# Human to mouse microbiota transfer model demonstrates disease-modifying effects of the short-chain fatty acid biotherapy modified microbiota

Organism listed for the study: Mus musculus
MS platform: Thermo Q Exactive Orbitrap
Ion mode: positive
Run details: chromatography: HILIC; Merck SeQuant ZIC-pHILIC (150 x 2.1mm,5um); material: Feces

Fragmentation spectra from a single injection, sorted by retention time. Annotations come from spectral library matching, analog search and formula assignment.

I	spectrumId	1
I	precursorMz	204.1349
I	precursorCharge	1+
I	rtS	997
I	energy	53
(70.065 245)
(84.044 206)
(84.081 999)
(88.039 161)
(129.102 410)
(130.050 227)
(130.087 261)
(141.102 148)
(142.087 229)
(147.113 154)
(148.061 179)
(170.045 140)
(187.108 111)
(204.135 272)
C8H18N3O3+; most likely C8H17N3O3 as [M+H]+. No structure assigned.
Assigned peaks: m/z 204.135 C8H18N3O3+ (precursor) | m/z 187.108 C8H15N2O3+ (loss of NH3) | m/z 147.113 C6H15N2O2+ (loss of C2H3NO) | m/z 142.087 C7H12NO2+ (loss of CH6N2O) | m/z 141.102 C7H13N2O+ (loss of CH5NO2) | m/z 130.087 C6H12NO2+ (loss of C2H6N2O) | m/z 130.050 C5H8NO3+ (loss of C3H10N2) | m/z 129.102 C6H13N2O+ (loss of C2H5NO2) | m/z 88.039 C3H6NO2+ | m/z 84.081 C5H10N+ | m/z 84.044 C4H6NO+ | m/z 70.065 C4H8N+

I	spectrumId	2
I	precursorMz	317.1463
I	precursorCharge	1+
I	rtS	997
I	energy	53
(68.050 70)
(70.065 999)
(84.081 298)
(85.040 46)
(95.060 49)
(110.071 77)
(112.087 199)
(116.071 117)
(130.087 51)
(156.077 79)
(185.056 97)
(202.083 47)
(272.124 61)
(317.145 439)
C12H21N4O6+; most likely C12H20N4O6 as [M+H]+. No structure assigned.
Assigned peaks: m/z 317.145 C12H21N4O6+ (precursor) | m/z 272.124 C11H18N3O5+ (loss of CH3NO) | m/z 202.083 C7H12N3O4+ | m/z 185.056 C7H9N2O4+ | m/z 156.077 C6H10N3O2+ | m/z 130.087 C6H12NO2+ | m/z 116.071 C5H10NO2+ | m/z 112.087 C5H10N3+ | m/z 110.071 C5H8N3+ | m/z 95.060 C5H7N2+ | m/z 85.040 C3H5N2O+ | m/z 84.081 C5H10N+ | m/z 70.065 C4H8N+ | m/z 68.050 C4H6N+
Possible structures for C12H20N4O6 [M+H]+ (probability): NC(CCCN=C1N=C(CC(O)C(O)CO)C(=O)N1)C(=O)O 30% | not listed 70%

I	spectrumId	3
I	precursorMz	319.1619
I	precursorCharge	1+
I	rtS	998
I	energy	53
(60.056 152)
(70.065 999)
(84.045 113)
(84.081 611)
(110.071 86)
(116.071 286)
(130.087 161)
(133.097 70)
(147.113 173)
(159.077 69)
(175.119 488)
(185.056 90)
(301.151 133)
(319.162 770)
C12H23N4O6+; most likely C12H22N4O6 as [M+H]+. No structure assigned.
Assigned peaks: m/z 319.162 C12H23N4O6+ (precursor) | m/z 301.151 C12H21N4O5+ (loss of H2O) | m/z 185.056 C7H9N2O4+ | m/z 175.119 C6H15N4O2+ | m/z 159.077 C6H11N2O3+ | m/z 147.113 C6H15N2O2+ | m/z 133.097 C5H13N2O2+ | m/z 130.087 C6H12NO2+ | m/z 116.071 C5H10NO2+ | m/z 110.071 C5H8N3+ | m/z 84.081 C5H10N+ | m/z 84.045 C4H6NO+ | m/z 70.065 C4H8N+

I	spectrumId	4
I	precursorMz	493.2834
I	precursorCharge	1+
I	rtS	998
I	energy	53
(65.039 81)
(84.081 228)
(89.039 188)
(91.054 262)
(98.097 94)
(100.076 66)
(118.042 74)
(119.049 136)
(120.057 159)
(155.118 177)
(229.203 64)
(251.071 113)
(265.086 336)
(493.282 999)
C28H37N4O4+; most likely C28H36N4O4 as [M+H]+. No structure assigned.
Assigned peaks: m/z 493.282 C28H37N4O4+ (precursor) | m/z 265.086 C17H13O3+ | m/z 251.071 C16H11O3+ | m/z 229.203 C11H25N4O+ | m/z 155.118 C8H15N2O+ | m/z 120.057 C8H8O+• | m/z 119.049 C8H7O+ | m/z 118.042 C8H6O+• | m/z 100.076 C5H10NO+ | m/z 98.097 C6H12N+ | m/z 91.054 C7H7+ | m/z 89.039 C7H5+ | m/z 84.081 C5H10N+ | m/z 65.039 C5H5+
Possible structures for C28H36N4O4 [M+H]+ (probability): O=C1C2c3cc(ccc3OC2c2ccc(O)cc2)C2CC(O)=NCCCN1CCCCNCCCN2 10% | O=C1CC2NCCCNCCCCN(CCCN1)C(=O)C=Cc1ccc(O)c(c1)Oc1ccc2cc1 4% | not listed 86%

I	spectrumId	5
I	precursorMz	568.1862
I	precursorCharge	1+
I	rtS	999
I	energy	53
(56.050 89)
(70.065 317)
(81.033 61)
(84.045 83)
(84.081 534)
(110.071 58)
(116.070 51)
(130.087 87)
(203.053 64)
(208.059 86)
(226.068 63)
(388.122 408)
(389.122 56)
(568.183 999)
C20H35NNaO16+; most likely C20H35NO16 as [M+Na]+. No structure assigned.
Assigned peaks: m/z 568.183 C20H35NNaO16+ (precursor) | m/z 388.122 C14H23NNaO10+ | m/z 226.068 C8H13NNaO5+ | m/z 208.059 C8H11NNaO4+ | m/z 203.053 C6H12NaO6+ | m/z 130.087 C6H12NO2+ | m/z 116.070 C5H10NO2+ | m/z 84.081 C5H10N+ | m/z 84.045 C4H6NO+ | m/z 81.033 C5H5O+ | m/z 70.065 C4H8N+ | m/z 56.050 C3H6N+

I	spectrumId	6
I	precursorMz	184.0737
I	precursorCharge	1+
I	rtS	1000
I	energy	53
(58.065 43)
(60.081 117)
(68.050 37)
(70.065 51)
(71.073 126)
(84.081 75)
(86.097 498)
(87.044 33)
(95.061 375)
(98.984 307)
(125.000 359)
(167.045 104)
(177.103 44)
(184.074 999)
The ion is C5H15NO4P+. Possibly formed in the source.
Assigned peaks: m/z 184.074 C5H15NO4P+ (precursor) | m/z 125.000 C2H6O4P+ (loss of C3H9N) | m/z 98.984 H4O4P+ (loss of C5H11N) | m/z 86.097 C5H12N+ (loss of H3PO4) | m/z 84.081 C5H10N+ (loss of H5O4P) | m/z 70.065 C4H8N+ | m/z 68.050 C4H6N+ | m/z 60.081 C3H10N+ | m/z 58.065 C3H8N+

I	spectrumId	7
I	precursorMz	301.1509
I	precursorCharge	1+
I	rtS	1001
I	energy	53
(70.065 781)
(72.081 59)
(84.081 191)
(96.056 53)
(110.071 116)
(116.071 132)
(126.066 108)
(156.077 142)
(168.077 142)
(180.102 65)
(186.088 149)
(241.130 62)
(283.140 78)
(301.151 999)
The ion is C12H21N4O5+.
Assigned peaks: m/z 301.151 C12H21N4O5+ (precursor) | m/z 283.140 C12H19N4O4+ (loss of H2O) | m/z 241.130 C10H17N4O3+ (loss of C2H4O2) | m/z 186.088 C7H12N3O3+ | m/z 180.102 C10H14NO2+ | m/z 168.077 C7H10N3O2+ | m/z 156.077 C6H10N3O2+ | m/z 126.066 C5H8N3O+ | m/z 116.071 C5H10NO2+ | m/z 110.071 C5H8N3+ | m/z 96.056 C4H6N3+ | m/z 84.081 C5H10N+ | m/z 72.081 C4H10N+ | m/z 70.065 C4H8N+

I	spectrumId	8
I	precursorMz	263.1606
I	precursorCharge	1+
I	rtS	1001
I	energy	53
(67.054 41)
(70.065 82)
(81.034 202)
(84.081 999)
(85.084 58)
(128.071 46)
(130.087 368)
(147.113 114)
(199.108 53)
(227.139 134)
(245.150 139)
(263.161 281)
C11H23N2O5+; most likely C11H22N2O5 as [M+H]+. No structure assigned.
Assigned peaks: m/z 263.161 C11H23N2O5+ (precursor) | m/z 245.150 C11H21N2O4+ (loss of H2O) | m/z 227.139 C11H19N2O3+ (loss of 2 H2O) | m/z 199.108 C9H15N2O3+ (loss of C2H8O2) | m/z 147.113 C6H15N2O2+ | m/z 130.087 C6H12NO2+ | m/z 128.071 C6H10NO2+ | m/z 84.081 C5H10N+ | m/z 81.034 C5H5O+ | m/z 70.065 C4H8N+ | m/z 67.054 C5H7+

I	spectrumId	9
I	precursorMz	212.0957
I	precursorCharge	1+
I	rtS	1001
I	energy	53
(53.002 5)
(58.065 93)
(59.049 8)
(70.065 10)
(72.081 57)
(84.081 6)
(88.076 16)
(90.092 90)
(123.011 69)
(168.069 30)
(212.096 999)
The ion is C7H18NO4S+. Class: Organic sulfonic acids and derivatives.
Assigned peaks: m/z 212.096 C7H18NO4S+ (precursor) | m/z 168.069 C5H14NO3S+ (loss of C2H4O) | m/z 123.011 C3H7O3S+ (loss of C4H11NO) | m/z 90.092 C4H12NO+ | m/z 88.076 C4H10NO+ | m/z 84.081 C5H10N+ | m/z 72.081 C4H10N+ | m/z 70.065 C4H8N+ | m/z 59.049 C3H7O+ | m/z 58.065 C3H8N+ | m/z 53.002 C3HO+

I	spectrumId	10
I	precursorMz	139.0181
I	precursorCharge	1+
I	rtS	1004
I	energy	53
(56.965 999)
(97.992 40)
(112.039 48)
Unknown.

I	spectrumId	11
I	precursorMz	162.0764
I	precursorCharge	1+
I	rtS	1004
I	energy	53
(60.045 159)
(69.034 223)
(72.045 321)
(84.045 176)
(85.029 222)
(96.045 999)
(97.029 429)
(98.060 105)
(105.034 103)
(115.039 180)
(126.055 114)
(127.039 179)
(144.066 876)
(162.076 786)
The ion is C6H12NO4+.
Assigned peaks: m/z 162.076 C6H12NO4+ (precursor) | m/z 144.066 C6H10NO3+ (loss of H2O) | m/z 127.039 C6H7O3+ (loss of H2O + NH3) | m/z 126.055 C6H8NO2+ (loss of 2 H2O) | m/z 115.039 C5H7O3+ (loss of CH5NO) | m/z 98.060 C5H8NO+ (loss of CH2O2 + H2O) | m/z 97.029 C5H5O2+ (loss of CH7NO2) | m/z 96.045 C5H6NO+ (loss of CH6O3) | m/z 85.029 C4H5O2+ (loss of C2H7NO2) | m/z 84.045 C4H6NO+ (loss of C2H6O3) | m/z 72.045 C3H6NO+ (loss of C3H6O3) | m/z 69.034 C4H5O+ (loss of C2H7NO3) | m/z 60.045 C2H6NO+

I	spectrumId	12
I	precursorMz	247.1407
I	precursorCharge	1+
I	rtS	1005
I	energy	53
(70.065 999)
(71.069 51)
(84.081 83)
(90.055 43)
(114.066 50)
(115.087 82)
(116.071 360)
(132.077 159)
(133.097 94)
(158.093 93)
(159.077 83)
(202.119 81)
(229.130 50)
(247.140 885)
Level 3: related to the [M+H]+ ion of Targinine, CN=C(N)NCCCC(N)C(=O)O, with +C2H2O2 (+58.0055 Da). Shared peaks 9, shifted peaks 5. So [M+H]+ of C9H18N4O4. The formula is firmer than the structure.
Assigned peaks: m/z 247.140 C9H19N4O4+ (precursor) | m/z 229.130 C9H17N4O3+ (loss of H2O) | m/z 202.119 C8H16N3O3+ (loss of CH3NO) | m/z 158.093 C6H12N3O2+ (loss of C3H7NO2) | m/z 133.097 C5H13N2O2+ | m/z 132.077 C4H10N3O2+ | m/z 116.071 C5H10NO2+ | m/z 115.087 C5H11N2O+ | m/z 70.065 C4H8N+

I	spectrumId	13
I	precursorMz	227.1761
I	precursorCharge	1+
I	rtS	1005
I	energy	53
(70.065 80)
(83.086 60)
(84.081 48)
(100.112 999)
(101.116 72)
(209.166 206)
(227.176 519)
The ion is C12H23N2O2+.
Assigned peaks: m/z 227.176 C12H23N2O2+ (precursor) | m/z 209.166 C12H21N2O+ (loss of H2O) | m/z 100.112 C6H14N+ | m/z 84.081 C5H10N+ | m/z 83.086 C6H11+ | m/z 70.065 C4H8N+

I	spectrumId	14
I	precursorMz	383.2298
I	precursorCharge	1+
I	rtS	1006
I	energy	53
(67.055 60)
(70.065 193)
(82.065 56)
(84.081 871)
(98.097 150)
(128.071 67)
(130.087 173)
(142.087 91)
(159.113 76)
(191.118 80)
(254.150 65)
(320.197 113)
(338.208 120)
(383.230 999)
C18H31N4O5+; most likely C18H30N4O5 as [M+H]+. No structure assigned.
Assigned peaks: m/z 383.230 C18H31N4O5+ (precursor) | m/z 338.208 C17H28N3O4+ (loss of CH3NO) | m/z 320.197 C17H26N3O3+ (loss of CH5NO2) | m/z 254.150 C12H20N3O3+ | m/z 191.118 C11H15N2O+ | m/z 159.113 C7H15N2O2+ | m/z 142.087 C7H12NO2+ | m/z 130.087 C6H12NO2+ | m/z 128.071 C6H10NO2+ | m/z 98.097 C6H12N+ | m/z 84.081 C5H10N+ | m/z 82.065 C5H8N+ | m/z 70.065 C4H8N+ | m/z 67.055 C5H7+

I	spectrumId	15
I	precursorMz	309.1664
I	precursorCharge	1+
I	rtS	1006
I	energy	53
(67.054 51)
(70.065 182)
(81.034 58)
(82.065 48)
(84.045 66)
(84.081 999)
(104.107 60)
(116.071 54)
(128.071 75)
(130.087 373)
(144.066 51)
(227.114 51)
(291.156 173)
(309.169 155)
C12H25N2O7+; most likely C12H24N2O7 as [M+H]+. No structure assigned.
Assigned peaks: m/z 309.169 C12H25N2O7+ (precursor) | m/z 291.156 C12H23N2O6+ (loss of H2O) | m/z 144.066 C6H10NO3+ | m/z 130.087 C6H12NO2+ | m/z 128.071 C6H10NO2+ | m/z 116.071 C5H10NO2+ | m/z 104.107 C5H14NO+ | m/z 84.081 C5H10N+ | m/z 84.045 C4H6NO+ | m/z 82.065 C5H8N+ | m/z 81.034 C5H5O+ | m/z 70.065 C4H8N+ | m/z 67.054 C5H7+
Possible structures for C12H24N2O7 [M+H]+ (probability): fructosyl-lysine, NC(CCCCNCC(=O)C(O)C(O)C(O)CO)C(=O)O 28% | NCCCCC(NCC1(O)OC(CO)C(O)C1O)C(=O)O 7% | NC(CCCCNCC1(O)OCC(O)C(O)C1O)C(=O)O 5% | NCCCCC(NCC(=O)C(O)C(O)C(O)CO)C(=O)O 5% | NCCCCC(NCC1(O)OCC(O)C(O)C1O)C(=O)O 4% | not listed 51%

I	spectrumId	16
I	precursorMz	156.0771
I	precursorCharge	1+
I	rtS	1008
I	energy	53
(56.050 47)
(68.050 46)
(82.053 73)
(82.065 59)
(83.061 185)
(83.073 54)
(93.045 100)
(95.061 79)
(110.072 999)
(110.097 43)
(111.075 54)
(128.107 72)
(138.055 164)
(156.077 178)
Level 3: C6H9N3O2 | [M+H]+ | histidine or isomer | NC(Cc1cnc[nH]1)C(=O)O.
Assigned peaks: m/z 156.077 C6H10N3O2+ (precursor) | m/z 110.072 C5H8N3+ (loss of CH2O2) | m/z 95.061 C5H7N2+ (loss of CH3NO2) | m/z 93.045 C5H5N2+ (loss of CH5NO2) | m/z 83.061 C4H7N2+ (loss of C2H3NO2) | m/z 68.050 C4H6N+ (loss of C2H4N2O2) | m/z 56.050 C3H6N+

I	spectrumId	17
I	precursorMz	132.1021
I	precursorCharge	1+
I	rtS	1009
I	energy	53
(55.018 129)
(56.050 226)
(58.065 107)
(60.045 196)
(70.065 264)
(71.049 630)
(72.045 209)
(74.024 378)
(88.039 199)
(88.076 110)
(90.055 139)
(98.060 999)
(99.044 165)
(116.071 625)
The ion is C6H14NO2+. Possibly formed in the source.
Assigned peaks: m/z 116.071 C5H10NO2+ (loss of CH4) | m/z 98.060 C5H8NO+ (loss of CH6O) | m/z 90.055 C3H8NO2+ (loss of C3H6) | m/z 88.076 C4H10NO+ (loss of C2H4O) | m/z 88.039 C3H6NO2+ (loss of C3H8) | m/z 74.024 C2H4NO2+ (loss of C4H10) | m/z 72.045 C3H6NO+ (loss of C3H8O) | m/z 71.049 C4H7O+ (loss of C2H7NO) | m/z 70.065 C4H8N+ (loss of C2H6O2) | m/z 60.045 C2H6NO+ (loss of C4H8O) | m/z 58.065 C3H8N+ (loss of C3H6O2) | m/z 56.050 C3H6N+ (loss of C3H8O2) | m/z 55.018 C3H3O+ (loss of C3H11NO)

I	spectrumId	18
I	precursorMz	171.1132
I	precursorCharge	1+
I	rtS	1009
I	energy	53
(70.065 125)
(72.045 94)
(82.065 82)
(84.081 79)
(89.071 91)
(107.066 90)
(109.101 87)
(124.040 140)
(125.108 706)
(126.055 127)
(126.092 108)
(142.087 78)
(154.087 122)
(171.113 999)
C8H15N2O2+; most likely C8H14N2O2 as [M+H]+. No structure assigned.
Assigned peaks: m/z 171.113 C8H15N2O2+ (precursor) | m/z 154.087 C8H12NO2+ (loss of NH3) | m/z 142.087 C7H12NO2+ (loss of CH3N) | m/z 126.092 C7H12NO+ (loss of CH3NO) | m/z 126.055 C6H8NO2+ (loss of C2H7N) | m/z 125.108 C7H13N2+ (loss of CH2O2) | m/z 89.071 C3H9N2O+ (loss of C5H6O) | m/z 84.081 C5H10N+ (loss of C3H5NO2) | m/z 82.065 C5H8N+ (loss of C3H7NO2) | m/z 72.045 C3H6NO+ (loss of C5H9NO) | m/z 70.065 C4H8N+

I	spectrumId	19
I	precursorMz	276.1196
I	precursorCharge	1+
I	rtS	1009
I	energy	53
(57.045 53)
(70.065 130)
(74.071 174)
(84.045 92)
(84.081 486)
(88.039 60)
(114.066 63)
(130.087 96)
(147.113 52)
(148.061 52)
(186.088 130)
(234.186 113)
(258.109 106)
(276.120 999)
The ion is C10H18N3O6+.
Assigned peaks: m/z 276.120 C10H18N3O6+ (precursor) | m/z 258.109 C10H16N3O5+ (loss of H2O) | m/z 186.088 C7H12N3O3+ (loss of C3H6O3) | m/z 148.061 C5H10NO4+ | m/z 147.113 C6H15N2O2+ | m/z 130.087 C6H12NO2+ | m/z 114.066 C4H8N3O+ | m/z 88.039 C3H6NO2+ | m/z 84.081 C5H10N+ | m/z 84.045 C4H6NO+ | m/z 70.065 C4H8N+ | m/z 57.045 C2H5N2+

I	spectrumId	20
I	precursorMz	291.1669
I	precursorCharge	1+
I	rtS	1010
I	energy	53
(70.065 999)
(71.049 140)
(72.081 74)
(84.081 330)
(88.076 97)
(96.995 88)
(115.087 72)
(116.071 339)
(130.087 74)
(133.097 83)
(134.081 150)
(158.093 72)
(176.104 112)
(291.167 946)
Formula only (level 4): C11H22N4O5, [M+H]+.
Assigned peaks: m/z 291.167 C11H23N4O5+ (precursor) | m/z 176.104 C6H14N3O3+ | m/z 158.093 C6H12N3O2+ | m/z 134.081 C5H12NO3+ | m/z 133.097 C5H13N2O2+ | m/z 130.087 C6H12NO2+ | m/z 116.071 C5H10NO2+ | m/z 115.087 C5H11N2O+ | m/z 88.076 C4H10NO+ | m/z 84.081 C5H10N+ | m/z 72.081 C4H10N+ | m/z 71.049 C4H7O+ | m/z 70.065 C4H8N+
